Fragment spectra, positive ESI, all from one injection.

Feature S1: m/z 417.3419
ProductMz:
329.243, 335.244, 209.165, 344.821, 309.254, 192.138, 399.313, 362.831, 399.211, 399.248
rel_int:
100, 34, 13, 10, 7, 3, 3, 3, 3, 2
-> Unassigned. Elutes at 51.5 min.

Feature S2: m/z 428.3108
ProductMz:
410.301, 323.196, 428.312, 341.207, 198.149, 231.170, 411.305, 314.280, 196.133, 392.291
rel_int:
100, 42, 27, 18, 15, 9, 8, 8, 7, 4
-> Ion C22H42N3O5+, likely [M+H]+ of C22H41N3O5; structure open. Confidence 0.91. Elutes at 51.6 min.

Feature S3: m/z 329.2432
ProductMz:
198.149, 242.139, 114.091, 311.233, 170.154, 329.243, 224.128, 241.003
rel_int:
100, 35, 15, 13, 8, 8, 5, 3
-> Ion C17H33N2O4+, likely [M+H]+ of C17H32N2O4; structure open. Confidence 0.95. Elutes at 51.8 min.
Possible structures for C17H32N2O4 [M+H]+ (probability): CCCCCNC(=O)CCCCC(=O)NCCCCCC(=O)O (in silico), p=0.21; other, p=0.79

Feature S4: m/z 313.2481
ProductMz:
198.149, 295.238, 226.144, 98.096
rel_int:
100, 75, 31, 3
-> Ion C17H33N2O3+, likely [M+H]+ of C17H32N2O3; structure open. Confidence 0.96. Elutes at 52.1 min.

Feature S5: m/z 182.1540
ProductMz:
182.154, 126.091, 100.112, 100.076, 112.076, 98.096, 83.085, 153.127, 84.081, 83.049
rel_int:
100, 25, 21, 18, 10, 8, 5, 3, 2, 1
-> Ion C11H20NO+, likely [M+H]+ of C11H19NO; structure open. Confidence 0.91. Elutes at 52.3 min.

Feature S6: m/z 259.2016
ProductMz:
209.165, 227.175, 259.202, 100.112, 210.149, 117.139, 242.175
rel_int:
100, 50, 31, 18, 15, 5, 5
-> Ion C13H27N2O3+, likely [M+H]+ of C13H26N2O3; structure open. Confidence 0.95. Elutes at 52.4 min.
Possible structures for C13H26N2O3 [M+H]+ (probability): methyl 6-(6-aminohexylamino)-6-oxohexanoate, COC(=O)CCCCC(=O)NCCCCCCN, p=0.47; 7-(6-aminohexylamino)-7-oxoheptanoic acid, NCCCCCCNC(=O)CCCCCC(=O)O, p=0.09; other, p=0.44

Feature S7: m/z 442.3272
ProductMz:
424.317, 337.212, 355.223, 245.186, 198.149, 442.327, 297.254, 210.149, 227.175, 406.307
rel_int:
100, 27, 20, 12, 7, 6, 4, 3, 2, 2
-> Ion C23H44N3O5+, likely [M+H]+ of C23H43N3O5; structure open. Confidence 0.95. Elutes at 52.4 min.

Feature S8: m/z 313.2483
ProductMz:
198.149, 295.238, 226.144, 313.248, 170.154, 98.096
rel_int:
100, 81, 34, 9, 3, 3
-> Ion C17H33N2O3+, likely [M+H]+ of C17H32N2O3; structure open. Confidence 0.96. Elutes at 52.6 min.

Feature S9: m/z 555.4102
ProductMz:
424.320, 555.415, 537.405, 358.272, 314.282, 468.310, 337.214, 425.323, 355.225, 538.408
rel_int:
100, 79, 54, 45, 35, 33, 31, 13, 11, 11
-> Ion C29H55N4O6+, likely [M+H]+ of C29H54N4O6; structure open. Confidence 0.98. Elutes at 52.8 min.

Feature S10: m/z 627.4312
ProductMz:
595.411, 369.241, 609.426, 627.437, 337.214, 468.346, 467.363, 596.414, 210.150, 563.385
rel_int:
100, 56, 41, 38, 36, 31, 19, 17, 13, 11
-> Ion C32H59N4O8+, likely [M+H]+ of C32H58N4O8; structure open. Confidence 0.99. Elutes at 53.1 min.
Possible structures for C32H58N4O8 [M+H]+ (probability): COC(=O)CCCCC(=O)NCCCCCCNC(=O)CCCCC(=O)NCCCCCCNC(=O)CCCCC(=O)OC (in silico), p=0.15; other, p=0.85

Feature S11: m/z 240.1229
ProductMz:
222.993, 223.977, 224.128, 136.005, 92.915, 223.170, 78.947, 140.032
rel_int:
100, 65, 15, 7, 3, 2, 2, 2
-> No annotation. Elutes at 54.3 min.

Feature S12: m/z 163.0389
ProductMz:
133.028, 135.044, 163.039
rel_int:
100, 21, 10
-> The ion is C9H7O3+. Confidence 0.97. Elutes at 54.3 min.

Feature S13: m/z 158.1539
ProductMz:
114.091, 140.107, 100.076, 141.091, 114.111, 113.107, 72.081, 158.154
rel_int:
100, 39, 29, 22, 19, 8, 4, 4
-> Ion C9H20NO+, likely [M+H]+ of C9H19NO; structure open. Confidence 0.95. Elutes at 57.0 min.

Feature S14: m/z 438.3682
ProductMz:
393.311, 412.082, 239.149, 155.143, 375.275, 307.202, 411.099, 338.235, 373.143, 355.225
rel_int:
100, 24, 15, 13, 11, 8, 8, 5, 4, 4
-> No confident match or formula. Elutes at 57.2 min.

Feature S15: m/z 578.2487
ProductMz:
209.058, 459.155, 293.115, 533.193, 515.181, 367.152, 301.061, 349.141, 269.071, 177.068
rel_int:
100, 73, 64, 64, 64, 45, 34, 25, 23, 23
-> No confident match or formula. Elutes at 58.7 min.

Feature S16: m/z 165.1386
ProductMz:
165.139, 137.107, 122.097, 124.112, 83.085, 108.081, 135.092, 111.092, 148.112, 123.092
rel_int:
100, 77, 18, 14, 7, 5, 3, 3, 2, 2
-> Ion C10H17N2+, likely [M+H]+ of C10H16N2; structure open. Confidence 0.88. Elutes at 59.9 min.

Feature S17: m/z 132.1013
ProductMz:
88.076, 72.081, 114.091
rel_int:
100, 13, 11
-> Ion C6H14NO2+, likely [M+H]+ of C6H13NO2; structure open. Confidence 0.96. Elutes at 60.0 min.

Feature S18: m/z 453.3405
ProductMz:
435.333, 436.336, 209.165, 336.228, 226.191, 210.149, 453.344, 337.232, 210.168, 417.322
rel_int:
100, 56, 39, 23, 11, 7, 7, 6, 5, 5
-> The ion is C24H45N4O4+. Likely class: Lactams. Confidence 1.00. Elutes at 60.0 min.

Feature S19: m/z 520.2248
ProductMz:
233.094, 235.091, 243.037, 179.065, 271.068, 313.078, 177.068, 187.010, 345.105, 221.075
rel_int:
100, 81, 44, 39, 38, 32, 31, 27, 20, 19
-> Unassigned. Elutes at 60.2 min.

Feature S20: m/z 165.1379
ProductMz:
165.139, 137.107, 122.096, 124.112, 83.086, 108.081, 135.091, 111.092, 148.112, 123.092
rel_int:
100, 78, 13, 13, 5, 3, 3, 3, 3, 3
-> Ion formula probably C10H17N2+. Confidence 0.54. Elutes at 61.4 min.
Possible structures for C10H16N2 [M+H]+ (probability): decanedinitrile, N#CCCCCCCCCC#N, p=0.09; C1=C(C2=NCCCC2)CCCN1, p=0.08; other, p=0.83

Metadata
Source given for the study: environmental samples
Instrument: LTQ Orbitrap Velos Pro
Time: day 0
Material: stream water
Setting: West Elk stream
Treatment: DBNPA biocide
Microcosm type: abiotic
Health: hydraulic fracturing unimpacted
Project: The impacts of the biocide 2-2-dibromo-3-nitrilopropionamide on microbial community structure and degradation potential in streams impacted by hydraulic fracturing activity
